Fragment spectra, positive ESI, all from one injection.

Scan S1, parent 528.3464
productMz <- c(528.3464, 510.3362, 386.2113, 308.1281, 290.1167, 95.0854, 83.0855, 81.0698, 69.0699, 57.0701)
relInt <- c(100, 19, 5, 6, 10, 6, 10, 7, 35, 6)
annotation <- c("precursor", "C35H44NO2+ (loss of H2O)", "C26H28NO2+", "C19H18NO3+", "C19H16NO2+", "C7H11+", "C6H11+", "C6H9+", "C5H9+", "C4H9+")
Assignment: The ion is best explained as C35H46NO3+. Retention time: 10.0 min.

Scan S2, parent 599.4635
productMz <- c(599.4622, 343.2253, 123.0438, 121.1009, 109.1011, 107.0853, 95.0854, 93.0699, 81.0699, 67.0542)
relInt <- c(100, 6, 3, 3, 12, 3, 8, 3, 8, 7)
annotation <- c("precursor", NA, NA, NA, "C8H13+", "C8H11+", "C7H11+", "C7H9+", "C6H9+", "C5H7+")
Assignment: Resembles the [M+H]+ spectrum of DG 36:6 (m/z 613.4827); the precursor differs by -CH2. Likely C38H62O5, observed as [M+H]+. The formula is firmer than the structure. Retention time: 10.7 min.

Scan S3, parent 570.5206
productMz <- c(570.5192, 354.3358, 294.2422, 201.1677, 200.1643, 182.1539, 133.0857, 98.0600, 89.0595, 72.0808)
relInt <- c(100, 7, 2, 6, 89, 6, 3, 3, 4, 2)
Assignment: Not annotated. Retention time: 7.6 min.

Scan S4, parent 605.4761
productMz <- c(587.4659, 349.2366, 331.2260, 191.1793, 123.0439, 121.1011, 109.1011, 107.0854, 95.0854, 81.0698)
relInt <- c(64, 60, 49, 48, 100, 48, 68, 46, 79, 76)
annotation <- c("C37H63O5+ (loss of H2O)", "C21H33O4+", "C21H31O3+", "C14H23+", "C7H7O2+", NA, "C8H13+", "C8H11+", "C7H11+", "C6H9+")
Assignment: C37H65O6+; most likely C37H64O6 as [M+H]+. No structure assigned. Likely class: Prenol lipids. Confidence 0.96. Retention time: 10.1 min.

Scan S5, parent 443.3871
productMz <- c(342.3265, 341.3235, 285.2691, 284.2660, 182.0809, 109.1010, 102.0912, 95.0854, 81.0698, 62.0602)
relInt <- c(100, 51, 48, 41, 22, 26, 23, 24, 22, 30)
annotation <- c("C25H42+•", NA, NA, NA, NA, "C8H13+", NA, "C7H11+", "C6H9+", NA)
Assignment: Ion formula C30H51O2+; adduct and structure open. Confidence 1.00. Retention time: 7.3 min.
Chance of each structure for C30H50O2 [M+H]+: Betulin, C=C(C)C1CCC2(CO)CCC3(C)C(CCC4C5(C)CCC(O)C(C)(C)C5CCC43C)C12 (0.06); Dipterocarpol, CC(C)=CCCC(C)(O)C1CCC2(C)C1CCC1C3(C)CCC(=O)C(C)(C)C3CCC12C (0.05); Cycloart-25-ene-3|A,24-diol, C=C(C)C(O)CCC(C)C1CCC2(C)C3CCC4C(C)(C)C(O)CCC45CC35CCC12C (0.04); something else (0.85)

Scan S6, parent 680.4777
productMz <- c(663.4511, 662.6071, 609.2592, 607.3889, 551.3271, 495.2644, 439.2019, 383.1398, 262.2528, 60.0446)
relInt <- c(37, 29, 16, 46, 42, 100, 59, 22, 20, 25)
annotation <- c("C42H64O4P+ (loss of NH3)", NA, NA, "C38H56O4P+ (loss of C4H11N)", "C34H48O4P+", "C30H40O4P+", "C26H32O4P+", "C22H24O4P+", "C18H32N+", NA)
Assignment: Ion formula C42H67NO4P+; adduct and structure open. Likely class: Organic phosphoric acids and derivatives. Confidence 0.94. Retention time: 11.7 min.

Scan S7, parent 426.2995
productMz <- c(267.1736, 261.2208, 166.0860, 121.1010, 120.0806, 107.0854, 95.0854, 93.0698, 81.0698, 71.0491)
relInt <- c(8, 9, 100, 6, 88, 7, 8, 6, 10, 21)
annotation <- c(NA, "C18H29O+", "C9H12NO2+", NA, "C8H10N+", "C8H11+", "C7H11+", "C7H9+", "C6H9+", NA)
Assignment: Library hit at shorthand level: FA 18:3 amide of phenylalanine | C27H39NO3 | [M+H]+. Retention time: 6.7 min.

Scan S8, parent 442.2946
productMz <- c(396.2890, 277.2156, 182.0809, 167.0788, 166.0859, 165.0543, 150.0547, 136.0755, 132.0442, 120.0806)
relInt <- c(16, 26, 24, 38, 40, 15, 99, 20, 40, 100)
annotation <- c("C26H38NO2+ (loss of CH2O2)", "C18H29O2+", "C9H12NO3+", NA, "C9H12NO2+", "C9H9O3+", "C8H8NO2+", "C8H10NO+", "C8H6NO+", "C8H10N+")
Assignment: C27H40NO4+; most likely C27H39NO4 as [M+H]+. No structure assigned. Confidence 0.97. Retention time: 6.9 min.

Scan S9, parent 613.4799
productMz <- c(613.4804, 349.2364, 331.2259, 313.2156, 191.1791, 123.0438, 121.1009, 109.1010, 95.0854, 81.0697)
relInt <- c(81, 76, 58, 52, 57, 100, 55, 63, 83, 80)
annotation <- c("precursor", "C21H33O4+", "C21H31O3+", "C21H29O2+", "C14H23+", "C7H7O2+", NA, "C8H13+", "C7H11+", "C6H9+")
Assignment: Ion formula C37H66NaO5+; adduct and structure open. This ion alone may not settle the call. Confidence 0.91. Retention time: 10.8 min.

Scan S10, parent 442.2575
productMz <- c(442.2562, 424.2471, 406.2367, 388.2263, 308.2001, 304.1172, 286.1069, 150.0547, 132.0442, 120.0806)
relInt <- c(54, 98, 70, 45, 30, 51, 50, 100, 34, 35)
annotation <- c("precursor", "C26H34NO4+ (loss of H2O)", "C26H32NO3+ (loss of 2 H2O)", "C26H30NO2+ (loss of 3 H2O)", "C21H26NO+", "C16H18NO5+", "C16H16NO4+", "C8H8NO2+", "C8H6NO+", "C8H10N+")
Assignment: Ion formula C26H36NO5+; adduct and structure open. Confidence 0.98. Retention time: 7.0 min.

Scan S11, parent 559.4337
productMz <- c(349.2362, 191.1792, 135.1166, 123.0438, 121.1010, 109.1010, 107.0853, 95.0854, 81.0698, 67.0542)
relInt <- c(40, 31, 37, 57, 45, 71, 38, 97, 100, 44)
annotation <- c("C21H33O4+", "C14H23+", "C10H15+", "C7H7O2+", NA, "C8H13+", "C8H11+", "C7H11+", "C6H9+", "C5H7+")
Assignment: Ion formula C35H59O5+; adduct and structure open. Confidence 0.99. Retention time: 9.7 min.

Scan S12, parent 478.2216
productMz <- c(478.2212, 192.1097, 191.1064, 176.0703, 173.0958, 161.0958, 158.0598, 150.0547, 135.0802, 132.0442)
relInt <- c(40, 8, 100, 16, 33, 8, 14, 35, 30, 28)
annotation <- c("precursor", NA, "C12H15O2+", "C10H10NO2+", "C12H13O+", "C11H13O+", "C10H8NO+", "C8H8NO2+", "C9H11O+", "C8H6NO+")
Assignment: C28H32NO6+; most likely C28H31NO6 as [M+H]+. No structure assigned. Confidence 0.92. Retention time: 6.4 min.
Chance of each structure for C28H31NO6 [M+H]+: CC(C)(c1ccc(OCC(O)CNc2ccccc2C(=O)O)cc1)c1ccc(OCC2CO2)cc1 (in silico) (0.22); something else (0.78)

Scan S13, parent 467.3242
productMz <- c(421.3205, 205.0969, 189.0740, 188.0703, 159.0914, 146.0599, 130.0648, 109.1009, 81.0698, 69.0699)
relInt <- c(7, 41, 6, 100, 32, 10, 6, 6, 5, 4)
annotation <- c("C28H41N2O+ (loss of CH2O2)", "C11H13N2O2+", NA, "C11H10NO2+", "C10H11N2+", "C9H8NO+", "C9H8N+", "C8H13+", "C6H9+", "C5H9+")
Assignment: C29H43N2O3+; most likely C29H42N2O3 as [M+H]+. No structure assigned. Likely class: Carboxylic acids and derivatives. Confidence 0.95. Retention time: 7.8 min.

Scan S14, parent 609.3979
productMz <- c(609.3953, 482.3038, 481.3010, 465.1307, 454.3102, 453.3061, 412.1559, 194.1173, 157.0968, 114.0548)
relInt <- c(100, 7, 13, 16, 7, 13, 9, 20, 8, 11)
annotation <- c("precursor", NA, "C24H41N4O6+", NA, NA, "C23H41N4O5+", NA, "C11H16NO2+", "C7H13N2O2+", "C5H8NO2+")
Assignment: C30H53N6O7+; most likely C30H52N6O7 as [M+H]+. No structure assigned. Confidence 0.94. Retention time: 8.4 min.

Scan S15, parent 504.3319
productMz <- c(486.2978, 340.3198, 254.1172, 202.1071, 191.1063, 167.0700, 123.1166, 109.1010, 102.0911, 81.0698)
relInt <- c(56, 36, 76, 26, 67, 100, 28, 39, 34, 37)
annotation <- c("C29H42O6+•", "C21H42NO2+", "C16H16NO2+", "C9H16NO4+", "C12H15O2+", "C9H11O3+", "C9H15+", "C8H13+", NA, "C6H9+")
Assignment: Ion formula C29H46NO6+; adduct and structure open. Confidence 0.96. Retention time: 6.7 min.

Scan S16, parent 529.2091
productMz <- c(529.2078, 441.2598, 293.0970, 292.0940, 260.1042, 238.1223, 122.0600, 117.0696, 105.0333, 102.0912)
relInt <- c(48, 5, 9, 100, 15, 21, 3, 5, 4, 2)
annotation <- c("precursor", NA, NA, "C16H15NNaO3+", "C16H15NNaO+", "C16H16NO+ (*CC(Cc1ccccc1)NC(=O)c1ccccc1)", "C7H8NO+ (*NC(=O)c1ccccc1)", "C9H9+", "C7H5O+ benzoyl", NA)
Assignment: Putatively Asperphenamate (C32H30N2O4, [M+Na]+): O=C(NC(COC(=O)C(Cc1ccccc1)NC(=O)c1ccccc1)Cc1ccccc1)c1ccccc1. Compound class: Carboxylic acids and derivatives. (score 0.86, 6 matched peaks). Retention time: 6.4 min.

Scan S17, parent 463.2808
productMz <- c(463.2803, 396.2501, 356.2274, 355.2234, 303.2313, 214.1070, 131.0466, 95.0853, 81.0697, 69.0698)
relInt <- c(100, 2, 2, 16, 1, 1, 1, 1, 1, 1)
annotation <- c("precursor", NA, NA, "C21H32NaO3+", "C20H31O2+", NA, "C7H8NaO+", "C7H11+", "C6H9+", "C5H9+")
Assignment: C28H40NaO4+; most likely C28H40O4 as [M+Na]+. No structure assigned. Likely class: Prenol lipids. Confidence 0.90. Retention time: 8.5 min.
Chance of each structure for C28H40O4 [M+Na]+: Jiangxienone, CC(C)C(C)C=CC(C)C1CCC2C(=CC(=O)OC3(C)CCC=CC3=O)C(=O)CCC21C (0.31); CCCCCC=CCC1OC1C=CC(CC=CCCCC(=O)OC)OCc1ccccc1 (0.06); C=CC1(C)CC(O)C2(C)C(C)CCC3(CCC(=O)C32)C(C)C1OCOCc1ccccc1 (0.04); something else (0.59)

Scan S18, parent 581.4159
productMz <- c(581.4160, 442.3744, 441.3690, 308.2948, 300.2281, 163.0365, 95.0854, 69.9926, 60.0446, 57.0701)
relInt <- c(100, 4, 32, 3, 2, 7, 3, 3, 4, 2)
annotation <- c("precursor", NA, "C28H50NaO2+", NA, NA, "C7H8NaO3+", "C7H11+", NA, NA, "C4H9+")
Assignment: Ion formula C35H58NaO5+; adduct and structure open. This ion alone may not settle the call. Confidence 0.97. Retention time: 10.3 min.

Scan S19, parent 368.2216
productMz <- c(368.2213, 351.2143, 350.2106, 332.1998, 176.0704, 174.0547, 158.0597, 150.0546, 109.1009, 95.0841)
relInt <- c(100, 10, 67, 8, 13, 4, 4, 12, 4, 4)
annotation <- c("precursor", NA, "C23H28NO2+ (loss of H2O)", "C23H26NO+ (loss of 2 H2O)", "C10H10NO2+", "C10H8NO2+", "C10H8NO+", "C8H8NO2+", "C8H13+", NA)
Assignment: Ion formula C23H30NO3+; adduct and structure open. Confidence 1.00. Retention time: 6.6 min.

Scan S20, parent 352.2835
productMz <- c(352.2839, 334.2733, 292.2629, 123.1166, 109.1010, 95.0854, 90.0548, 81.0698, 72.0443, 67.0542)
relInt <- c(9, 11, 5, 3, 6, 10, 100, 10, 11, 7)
annotation <- c("precursor", NA, "C19H34NO+ (loss of C2H4O2)", "C9H15+", "C8H13+", "C7H11+", "C3H8NO2+", "C6H9+", NA, "C5H7+")
Assignment: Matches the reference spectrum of FA 18:2 amide of alanine: C21H37NO3, ion [M+H]+. Retention time: 7.2 min.

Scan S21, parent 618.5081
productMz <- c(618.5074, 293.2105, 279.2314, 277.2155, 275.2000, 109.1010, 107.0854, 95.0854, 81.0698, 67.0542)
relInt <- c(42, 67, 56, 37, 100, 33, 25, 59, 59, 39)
annotation <- c("precursor", "C18H29O3+", "C18H31O2+", "C18H29O2+", "C18H27O2+", "C8H13+", "C8H11+", "C7H11+", "C6H9+", "C5H7+")
Assignment: Ion formula probably C38H68NO5+. This ion alone may not settle the call. Confidence 0.56. Retention time: 9.6 min.

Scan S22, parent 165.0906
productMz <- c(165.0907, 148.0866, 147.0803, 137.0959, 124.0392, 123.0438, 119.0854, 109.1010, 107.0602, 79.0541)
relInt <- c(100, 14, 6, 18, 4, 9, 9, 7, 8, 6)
annotation <- c("precursor", NA, "C10H11O+ (loss of H2O)", "C9H13O+ (loss of CO)", NA, "C7H7O2+ (loss of C3H6)", "C9H11+ (loss of CH2O2)", "C8H13+ (loss of C2O2)", NA, "C6H7+ (loss of C4H6O2)")
Assignment: Ion formula C10H13O2+; adduct and structure open. Confidence 1.00. Retention time: 9.1 min.

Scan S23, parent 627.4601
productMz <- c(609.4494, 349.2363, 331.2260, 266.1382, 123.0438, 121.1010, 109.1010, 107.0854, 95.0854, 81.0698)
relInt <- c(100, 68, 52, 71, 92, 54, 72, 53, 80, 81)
annotation <- c("C39H61O5+ (loss of H2O)", "C21H33O4+", "C21H31O3+", NA, "C7H7O2+", NA, "C8H13+", "C8H11+", "C7H11+", "C6H9+")
Assignment: Ion formula probably C39H63O6+. Confidence 0.79. Retention time: 9.1 min.

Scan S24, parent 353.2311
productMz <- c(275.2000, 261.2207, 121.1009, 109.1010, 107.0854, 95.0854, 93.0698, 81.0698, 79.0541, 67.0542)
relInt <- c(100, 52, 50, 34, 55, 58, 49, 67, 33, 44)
annotation <- c("C18H27O2+ (loss of C2H6O3)", "C18H29O+ (loss of C2H4O4)", NA, "C8H13+", "C8H11+", "C7H11+", "C7H9+", "C6H9+", "C6H7+", "C5H7+")
Assignment: C20H33O5+; most likely C20H32O5 as [M+H]+. No structure assigned. Confidence 0.74. Retention time: 6.0 min.

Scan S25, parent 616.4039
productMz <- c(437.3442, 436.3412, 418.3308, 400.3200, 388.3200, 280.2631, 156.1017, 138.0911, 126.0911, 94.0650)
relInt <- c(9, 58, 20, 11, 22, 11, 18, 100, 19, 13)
annotation <- c(NA, "C26H46NO4+", "C26H44NO3+", NA, "C25H42NO2+", "C18H34NO+", "C8H14NO2+", "C8H12NO+", "C7H12NO+", "C6H8N+")
Assignment: Ion formula C32H58NO10+; adduct and structure open. Confidence 0.92. Retention time: 6.7 min.

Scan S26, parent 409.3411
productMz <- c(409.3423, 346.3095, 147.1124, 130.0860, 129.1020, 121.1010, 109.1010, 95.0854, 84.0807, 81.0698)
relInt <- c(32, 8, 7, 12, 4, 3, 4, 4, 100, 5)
annotation <- c("precursor", "C23H40NO+ (loss of CH5NO2)", "C6H15N2O2+", "C6H12NO2+", "C6H13N2O+", NA, "C8H13+", "C7H11+", "C5H10N+", "C6H9+")
Assignment: Tentative: FA 18:2 amide of lysine (C24H44N2O3, [M+H]+). Retention time: 6.2 min.

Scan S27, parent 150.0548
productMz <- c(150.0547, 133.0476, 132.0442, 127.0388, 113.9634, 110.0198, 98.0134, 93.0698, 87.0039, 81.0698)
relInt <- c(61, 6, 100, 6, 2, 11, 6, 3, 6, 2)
annotation <- c("precursor", NA, "C8H6NO+ (loss of H2O)", NA, NA, NA, NA, NA, NA, NA)
Assignment: C8H8NO2+; most likely C8H7NO2 as [M+H]+. No structure assigned. Confidence 0.93. Retention time: 8.4 min.

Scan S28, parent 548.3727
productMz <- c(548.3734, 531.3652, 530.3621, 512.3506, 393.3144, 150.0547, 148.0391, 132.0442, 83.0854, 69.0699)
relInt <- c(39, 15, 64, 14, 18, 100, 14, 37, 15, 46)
annotation <- c("precursor", NA, "C35H48NO3+ (loss of H2O)", "C35H46NO2+ (loss of 2 H2O)", "C28H41O+", "C8H8NO2+", "C8H6NO2+", "C8H6NO+", "C6H11+", "C5H9+")
Assignment: Ion formula probably C35H50NO4+. Confidence 0.81. Retention time: 8.8 min.

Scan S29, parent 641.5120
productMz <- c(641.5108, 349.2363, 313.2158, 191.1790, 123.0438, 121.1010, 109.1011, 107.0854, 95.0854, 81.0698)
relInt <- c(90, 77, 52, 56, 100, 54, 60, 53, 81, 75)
annotation <- c("precursor", "C21H33O4+", "C21H29O2+", "C14H23+", "C7H7O2+", NA, "C8H13+", "C8H11+", "C7H11+", "C6H9+")
Assignment: Level 4: C41H68O5 | [M+H]+. Retention time: 11.5 min.

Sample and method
Sample origin: Alternaria
MS platform: Q Exactive
Preparation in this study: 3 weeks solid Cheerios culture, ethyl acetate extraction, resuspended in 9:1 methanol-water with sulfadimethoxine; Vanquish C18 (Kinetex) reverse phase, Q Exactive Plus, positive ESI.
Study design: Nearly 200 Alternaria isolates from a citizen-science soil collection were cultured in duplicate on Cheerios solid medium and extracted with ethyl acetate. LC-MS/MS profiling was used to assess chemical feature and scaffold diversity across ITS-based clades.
Sample: extract: ethyl acetate; material: fungal culture extract; method: C18 reverse phase, positive ESI, Q Exactive; time: 3 weeks
Project: Chemical and Genetic Fungal Diversity
